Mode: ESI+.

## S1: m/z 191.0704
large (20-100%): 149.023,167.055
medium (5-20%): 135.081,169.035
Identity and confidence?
The ion is C11H11O3+. Observed at 2.9 min.
Fragment ions: 149.023: C8H5O3+ (loss of C3H6); 135.081: C9H11O+ (loss of C2O2)
Ranked candidates for C11H12O4 [M+H-H2O]+: 2-propoxycarbonylbenzoic acid, CCCOC(=O)c1ccccc1C(=O)O: 0.40; not listed: 0.60

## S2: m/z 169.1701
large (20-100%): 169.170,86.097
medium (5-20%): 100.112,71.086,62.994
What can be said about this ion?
The ion is C10H21N2+. Observed at 2.9 min.
Fragment ions: 169.170: C10H21N2+ (precursor); 100.112: C6H14N+ (loss of C4H7N); 86.097: C5H12N+ (loss of C5H9N); 71.086: C5H11+ (loss of C5H10N2)

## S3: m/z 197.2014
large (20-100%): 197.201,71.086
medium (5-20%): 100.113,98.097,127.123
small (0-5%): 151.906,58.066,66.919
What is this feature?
The ion is C12H25N2+. Observed at 2.9 min.
Fragment ions: 197.201: C12H25N2+ (precursor); 127.123: C7H15N2+ (loss of C5H10); 100.113: C6H14N+ (loss of C6H11N); 98.097: C6H12N+ (loss of C6H13N); 71.086: C5H11+; 58.066: C3H8N+

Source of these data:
Source: Homo sapiens
Mass spectrometer: Thermo Scientific Q Exactive Orbitrap
Study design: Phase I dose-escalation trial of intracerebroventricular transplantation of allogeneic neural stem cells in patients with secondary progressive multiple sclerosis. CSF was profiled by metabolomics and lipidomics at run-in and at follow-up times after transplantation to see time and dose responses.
Sample: treatment: intracerebroventricular transplantation of allogeneic neural stem cells; clinical group: secondary progressive multiple sclerosis; method: lipidomics positive mode; time: 6 months after transplantation; material: cerebrospinal fluid
Project: Intracerebroventricular Transplantation of Foetal Allogeneic Neural Stem Cells in Patients with Secondary Progressive Multiple Sclerosis (hNSC-SPMS): a phase I dose-escalation clinical trial - Metabolomics Analysis of Human CSF
Accession: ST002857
